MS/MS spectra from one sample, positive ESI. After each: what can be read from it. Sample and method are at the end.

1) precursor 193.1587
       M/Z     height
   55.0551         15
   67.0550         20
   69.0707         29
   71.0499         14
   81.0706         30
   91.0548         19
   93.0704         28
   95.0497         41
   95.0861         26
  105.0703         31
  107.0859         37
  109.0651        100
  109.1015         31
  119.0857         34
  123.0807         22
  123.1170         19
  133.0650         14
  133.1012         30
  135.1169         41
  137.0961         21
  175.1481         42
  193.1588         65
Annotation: Ion formula C13H21O+; adduct and structure open. (p = 1.00). Energy setting: 27.5.
Fragment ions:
  55.0551 = C4H7+ loss of C9H14O
  67.0550 = C5H7+ loss of C8H14O
  69.0707 = C5H9+ loss of C8H12O
  71.0499 = C4H7O+ loss of C9H14
  81.0706 = C6H9+ loss of C7H12O
  91.0548 = C7H7+ loss of C6H14O
  93.0704 = C7H9+ loss of C6H12O
  95.0497 = C6H7O+ loss of C7H14
  95.0861 = C7H11+ loss of C6H10O
  105.0703 = C8H9+ loss of C5H12O
  107.0859 = C8H11+ loss of C5H10O
  109.0651 = C7H9O+ loss of C6H12
  109.1015 = C8H13+ loss of C5H8O
  119.0857 = C9H11+ loss of C4H10O
  123.0807 = C8H11O+ loss of C5H10
  123.1170 = C9H15+ loss of C4H6O
  133.1012 = C10H13+ loss of C3H8O
  135.1169 = C10H15+ loss of C3H6O
  137.0961 = C9H13O+ loss of C4H8
  175.1481 = C13H19+ loss of H2O
  193.1588 = C13H21O+ precursor
Ranked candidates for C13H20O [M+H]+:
  Ionone, CC(=O)C=CC1C(C)=CCCC1(C)C, p=39%
  pseudoionone, CC(=O)C=CC=C(C)CCC=C(C)C, p=10%
  7-methyl-4-propan-2-yl-1,3,3a,4,5,7a-hexahydroinden-2-one, CC1=CCC(C(C)C)C2CC(=O)CC12, p=4%
  none of these, p=47%

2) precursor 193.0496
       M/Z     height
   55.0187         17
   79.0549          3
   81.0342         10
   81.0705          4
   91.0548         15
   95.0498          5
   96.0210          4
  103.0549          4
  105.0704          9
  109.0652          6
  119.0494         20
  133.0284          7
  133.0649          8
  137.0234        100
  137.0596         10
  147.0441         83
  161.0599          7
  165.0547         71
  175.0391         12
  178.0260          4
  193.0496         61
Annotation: Ion formula C10H9O4+; adduct and structure open. (p = 1.00). Energy setting: 27.5.
Fragment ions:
  55.0187 = C3H3O+ loss of C7H6O3
  81.0342 = C5H5O+ loss of C5H4O3
  91.0548 = C7H7+ loss of C3H2O4
  95.0498 = C6H7O+ loss of C4H2O3
  105.0704 = C8H9+ loss of C2O4
  109.0652 = C7H9O+ loss of C3O3
  119.0494 = C8H7O+ loss of C2H2O3
  133.0284 = C8H5O2+ loss of C2H4O2
  137.0234 = C7H5O3+ loss of C3H4O
  137.0596 = C8H9O2+ loss of C2O2
  147.0441 = C9H7O2+ loss of CH2O2
  165.0547 = C9H9O3+ loss of CO
  175.0391 = C10H7O3+ loss of H2O
  193.0496 = C10H9O4+ precursor

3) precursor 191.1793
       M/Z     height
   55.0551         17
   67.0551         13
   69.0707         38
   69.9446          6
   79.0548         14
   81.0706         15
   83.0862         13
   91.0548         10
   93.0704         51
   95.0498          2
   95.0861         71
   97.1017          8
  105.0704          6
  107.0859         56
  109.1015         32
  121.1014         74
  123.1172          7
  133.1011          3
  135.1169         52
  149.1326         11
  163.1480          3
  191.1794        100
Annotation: Ion formula C14H23+; adduct and structure open. (p = 1.00). Energy setting: 27.5.
Fragment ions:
  55.0551 = C4H7+ loss of C10H16
  67.0551 = C5H7+ loss of C9H16
  69.0707 = C5H9+ loss of C9H14
  79.0548 = C6H7+ loss of C8H16
  81.0706 = C6H9+ loss of C8H14
  83.0862 = C6H11+ loss of C8H12
  91.0548 = C7H7+ loss of C7H16
  93.0704 = C7H9+ loss of C7H14
  95.0861 = C7H11+ loss of C7H12
  97.1017 = C7H13+ loss of C7H10
  105.0704 = C8H9+ loss of C6H14
  107.0859 = C8H11+ loss of C6H12
  109.1015 = C8H13+ loss of C6H10
  121.1014 = C9H13+ loss of C5H10
  123.1172 = C9H15+ loss of C5H8
  133.1011 = C10H13+ loss of C4H10
  135.1169 = C10H15+ loss of C4H8
  149.1326 = C11H17+ loss of C3H6
  191.1794 = C14H23+ precursor

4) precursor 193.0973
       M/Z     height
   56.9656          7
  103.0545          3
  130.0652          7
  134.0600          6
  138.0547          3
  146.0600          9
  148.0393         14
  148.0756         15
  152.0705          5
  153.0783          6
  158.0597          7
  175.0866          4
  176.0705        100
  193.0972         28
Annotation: C10H13N2O2+; most likely C10H12N2O2 as [M+H]+. No structure assigned. (p = 0.78). Energy setting: 27.5.
Fragment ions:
  130.0652 = C9H8N+ loss of CH5NO2
  134.0600 = C8H8NO+ loss of C2H5NO
  146.0600 = C9H8NO+ loss of CH5NO
  148.0393 = C8H6NO2+ loss of C2H7N
  148.0756 = C9H10NO+ loss of CH3NO
  152.0705 = C8H10NO2+ loss of C2H3N
  158.0597 = C10H8NO+ loss of H2O + NH3
  175.0866 = C10H11N2O+ loss of H2O
  176.0705 = C10H10NO2+ loss of NH3
  193.0972 = C10H13N2O2+ precursor
Ranked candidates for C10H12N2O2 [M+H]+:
  3-(2-aminoethyl)-5-hydroxy-1,3-dihydroindol-2-one, NCCC1C(=O)Nc2ccc(O)cc21, p=12%
  none of these, p=88%

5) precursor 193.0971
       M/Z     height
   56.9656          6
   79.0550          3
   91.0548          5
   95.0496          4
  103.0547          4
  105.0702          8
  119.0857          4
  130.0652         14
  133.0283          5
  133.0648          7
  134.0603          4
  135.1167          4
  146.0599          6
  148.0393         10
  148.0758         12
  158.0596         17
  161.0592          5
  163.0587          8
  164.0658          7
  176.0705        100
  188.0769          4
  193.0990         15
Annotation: C10H13N2O2+; most likely C10H12N2O2 as [M+H]+. No structure assigned. (p = 0.78). Energy setting: 27.5.
Fragment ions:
  91.0548 = C7H7+ loss of C3H6N2O2
  103.0547 = C8H7+ loss of C2H6N2O2
  105.0702 = C8H9+ loss of C2H4N2O2
  119.0857 = C9H11+ loss of CH2N2O2
  130.0652 = C9H8N+ loss of CH5NO2
  133.0283 = C8H5O2+ loss of C2H8N2
  133.0648 = C9H9O+ loss of CH4N2O
  134.0603 = C8H8NO+ loss of C2H5NO
  146.0599 = C9H8NO+ loss of CH5NO
  148.0393 = C8H6NO2+ loss of C2H7N
  148.0758 = C9H10NO+ loss of CH3NO
  158.0596 = C10H8NO+ loss of H2O + NH3
  176.0705 = C10H10NO2+ loss of NH3
  193.0990 = C10H13N2O2+ precursor
Ranked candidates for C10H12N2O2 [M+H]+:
  3-(2-aminoethyl)-5-hydroxy-1,3-dihydroindol-2-one, NCCC1C(=O)Nc2ccc(O)cc21, p=12%
  none of these, p=88%

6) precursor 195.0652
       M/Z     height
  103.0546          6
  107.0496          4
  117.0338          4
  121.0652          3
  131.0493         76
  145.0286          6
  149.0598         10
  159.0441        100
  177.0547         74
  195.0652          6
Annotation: C10H11O4+; most likely C10H10O4 as [M+H]+. No structure assigned. (p = 0.93). Energy setting: 27.5.
Fragment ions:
  103.0546 = C8H7+ loss of C2H4O4
  107.0496 = C7H7O+ loss of C3H4O3
  131.0493 = C9H7O+ loss of CH2O2 + H2O
  145.0286 = C9H5O2+ loss of CH6O2
  149.0598 = C9H9O2+ loss of CH2O2
  159.0441 = C10H7O2+ loss of 2 H2O
  177.0547 = C10H9O3+ loss of H2O
  195.0652 = C10H11O4+ precursor
Ranked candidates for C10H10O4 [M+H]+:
  3,4,5-trihydroxy-1-tetralone, O=C1CC(O)C(O)c2c(O)cccc21, p=5%
  4-hydroxy-6-deoxyscytalone, O=C1CC(O)C(O)c2cccc(O)c21, p=4%
  none of these, p=91%

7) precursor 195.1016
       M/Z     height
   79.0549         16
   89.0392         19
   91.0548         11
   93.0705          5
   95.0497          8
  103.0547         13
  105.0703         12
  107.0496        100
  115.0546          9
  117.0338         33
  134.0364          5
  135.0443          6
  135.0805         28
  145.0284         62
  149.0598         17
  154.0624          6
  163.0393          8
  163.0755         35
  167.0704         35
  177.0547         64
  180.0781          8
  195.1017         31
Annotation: C11H15O3+; most likely C11H14O3 as [M+H]+. No structure assigned. (p = 0.91). Energy setting: 27.5.
Fragment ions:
  79.0549 = C6H7+ loss of C5H8O3
  89.0392 = C7H5+ loss of C4H10O3
  91.0548 = C7H7+ loss of C4H8O3
  93.0705 = C7H9+ loss of C4H6O3
  95.0497 = C6H7O+ loss of C5H8O2
  103.0547 = C8H7+ loss of C3H8O3
  105.0703 = C8H9+ loss of C3H6O3
  107.0496 = C7H7O+ loss of C4H8O2
  115.0546 = C9H7+ loss of C2H8O3
  117.0338 = C8H5O+ loss of C3H10O2
  135.0443 = C8H7O2+ loss of C3H8O
  135.0805 = C9H11O+ loss of C2H4O2
  149.0598 = C9H9O2+ loss of C2H6O
  163.0755 = C10H11O2+ loss of CH4O
  167.0704 = C9H11O3+ loss of C2H4
  195.1017 = C11H15O3+ precursor
Ranked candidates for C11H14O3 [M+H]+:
  Methoxyeugenol, C=CCc1cc(OC)c(O)c(OC)c1, p=47%
  none of these, p=53%

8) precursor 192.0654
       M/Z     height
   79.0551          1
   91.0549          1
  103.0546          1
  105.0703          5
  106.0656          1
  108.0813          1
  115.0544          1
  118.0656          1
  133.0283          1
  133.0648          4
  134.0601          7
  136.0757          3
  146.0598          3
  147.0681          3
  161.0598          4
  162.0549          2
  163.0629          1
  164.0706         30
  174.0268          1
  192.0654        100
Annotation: Ion formula C10H10NO3+; adduct and structure open. (p = 0.99). Energy setting: 27.5.
Fragment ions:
  105.0703 = C8H9+ loss of C2HNO3
  108.0813 = C7H10N+ loss of C3O3
  118.0656 = C8H8N+ loss of C2H2O3
  133.0648 = C9H9O+ loss of CHNO2
  134.0601 = C8H8NO+ loss of C2H2O2
  136.0757 = C8H10NO+ loss of C2O2
  146.0598 = C9H8NO+ loss of CH2O2
  162.0549 = C9H8NO2+ loss of CH2O
  164.0706 = C9H10NO2+ loss of CO
  192.0654 = C10H10NO3+ precursor

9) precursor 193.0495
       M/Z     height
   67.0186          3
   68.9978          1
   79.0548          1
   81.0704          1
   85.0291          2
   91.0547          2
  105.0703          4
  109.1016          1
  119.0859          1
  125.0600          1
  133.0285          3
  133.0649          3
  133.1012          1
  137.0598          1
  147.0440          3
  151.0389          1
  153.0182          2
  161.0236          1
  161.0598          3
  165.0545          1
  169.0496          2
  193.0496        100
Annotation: C10H9O4+; most likely C10H8O4 as [M+H]+. No structure assigned. (p = 0.99). Energy setting: 27.5.
Fragment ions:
  67.0186 = C4H3O+ loss of C6H6O3
  68.9978 = C3HO2+ loss of C7H8O2
  79.0548 = C6H7+ loss of C4H2O4
  85.0291 = C4H5O2+ loss of C6H4O2
  91.0547 = C7H7+ loss of C3H2O4
  105.0703 = C8H9+ loss of C2O4
  133.0285 = C8H5O2+ loss of C2H4O2
  137.0598 = C8H9O2+ loss of C2O2
  147.0440 = C9H7O2+ loss of CH2O2
  151.0389 = C8H7O3+ loss of C2H2O
  153.0182 = C7H5O4+ loss of C3H4
  161.0236 = C9H5O3+ loss of CH4O
  165.0545 = C9H9O3+ loss of CO
  193.0496 = C10H9O4+ precursor
Ranked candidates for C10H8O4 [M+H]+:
  Noreugenin, Cc1cc(=O)c2c(O)cc(O)cc2o1, p=35%
  none of these, p=65%

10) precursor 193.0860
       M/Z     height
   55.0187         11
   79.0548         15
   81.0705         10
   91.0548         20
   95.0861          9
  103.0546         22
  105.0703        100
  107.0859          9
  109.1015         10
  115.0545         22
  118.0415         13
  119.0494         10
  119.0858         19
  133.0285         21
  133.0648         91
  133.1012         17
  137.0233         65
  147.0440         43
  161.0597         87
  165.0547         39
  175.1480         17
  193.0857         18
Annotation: Level 4: C11H13O3+. Energy setting: 27.5.
Fragment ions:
  55.0187 = C3H3O+ loss of C8H10O2
  79.0548 = C6H7+ loss of C5H6O3
  81.0705 = C6H9+ loss of C5H4O3
  91.0548 = C7H7+ loss of C4H6O3
  95.0861 = C7H11+ loss of C4H2O3
  103.0546 = C8H7+ loss of C3H6O3
  105.0703 = C8H9+ loss of C3H4O3
  107.0859 = C8H11+ loss of C3H2O3
  109.1015 = C8H13+ loss of C3O3
  115.0545 = C9H7+ loss of C2H6O3
  118.0415 = C8H6O+•
  119.0494 = C8H7O+ loss of C3H6O2
  119.0858 = C9H11+ loss of C2H2O3
  133.0285 = C8H5O2+ loss of C3H8O
  133.0648 = C9H9O+ loss of C2H4O2
  137.0233 = C7H5O3+ loss of C4H8
  147.0440 = C9H7O2+ loss of C2H6O
  161.0597 = C10H9O2+ loss of CH4O
  165.0547 = C9H9O3+ loss of C2H4
  193.0857 = C11H13O3+ precursor

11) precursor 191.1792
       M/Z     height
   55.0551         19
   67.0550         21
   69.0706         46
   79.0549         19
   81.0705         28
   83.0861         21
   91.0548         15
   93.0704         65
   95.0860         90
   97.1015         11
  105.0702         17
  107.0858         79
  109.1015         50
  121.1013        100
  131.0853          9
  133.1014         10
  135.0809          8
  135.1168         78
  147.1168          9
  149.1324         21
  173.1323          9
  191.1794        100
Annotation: Ion formula C14H23+; adduct and structure open. (p = 1.00). Energy setting: 27.5.
Fragment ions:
  55.0551 = C4H7+ loss of C10H16
  67.0550 = C5H7+ loss of C9H16
  69.0706 = C5H9+ loss of C9H14
  79.0549 = C6H7+ loss of C8H16
  81.0705 = C6H9+ loss of C8H14
  83.0861 = C6H11+ loss of C8H12
  91.0548 = C7H7+ loss of C7H16
  93.0704 = C7H9+ loss of C7H14
  95.0860 = C7H11+ loss of C7H12
  97.1015 = C7H13+ loss of C7H10
  105.0702 = C8H9+ loss of C6H14
  107.0858 = C8H11+ loss of C6H12
  109.1015 = C8H13+ loss of C6H10
  121.1013 = C9H13+ loss of C5H10
  133.1014 = C10H13+ loss of C4H10
  135.1168 = C10H15+ loss of C4H8
  147.1168 = C11H15+ loss of C3H8
  149.1324 = C11H17+ loss of C3H6
  191.1794 = C14H23+ precursor

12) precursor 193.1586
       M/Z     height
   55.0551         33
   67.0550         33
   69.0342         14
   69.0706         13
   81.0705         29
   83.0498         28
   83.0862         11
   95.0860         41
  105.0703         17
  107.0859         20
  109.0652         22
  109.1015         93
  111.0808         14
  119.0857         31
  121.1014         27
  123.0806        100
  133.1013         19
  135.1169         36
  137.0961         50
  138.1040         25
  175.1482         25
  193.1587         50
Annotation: Ion formula C13H21O+; adduct and structure open. (p = 1.00). Energy setting: 27.5.
Fragment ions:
  55.0551 = C4H7+ loss of C9H14O
  67.0550 = C5H7+ loss of C8H14O
  69.0342 = C4H5O+ loss of C9H16
  69.0706 = C5H9+ loss of C8H12O
  81.0705 = C6H9+ loss of C7H12O
  83.0498 = C5H7O+ loss of C8H14
  83.0862 = C6H11+ loss of C7H10O
  95.0860 = C7H11+ loss of C6H10O
  105.0703 = C8H9+ loss of C5H12O
  107.0859 = C8H11+ loss of C5H10O
  109.0652 = C7H9O+ loss of C6H12
  109.1015 = C8H13+ loss of C5H8O
  111.0808 = C7H11O+ loss of C6H10
  119.0857 = C9H11+ loss of C4H10O
  121.1014 = C9H13+ loss of C4H8O
  123.0806 = C8H11O+ loss of C5H10
  133.1013 = C10H13+ loss of C3H8O
  135.1169 = C10H15+ loss of C3H6O
  137.0961 = C9H13O+ loss of C4H8
  175.1482 = C13H19+ loss of H2O
  193.1587 = C13H21O+ precursor
Ranked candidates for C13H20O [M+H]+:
  pseudoionone, CC(=O)C=CC=C(C)CCC=C(C)C, p=17%
  Ionone, CC(=O)C=CC1C(C)=CCCC1(C)C, p=9%
  8-methyl-5-propan-2-ylnona-3,6,8-trien-2-one, C=C(C)C=CC(C=CC(C)=O)C(C)C, p=3%
  none of these, p=71%

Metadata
Species named by the depositors: Carya illinoinensis
Mass spectrometer: Q Exactive
Data set: Reference metabolome of Carya illinoinensis, several tissues, redundant spectra removed
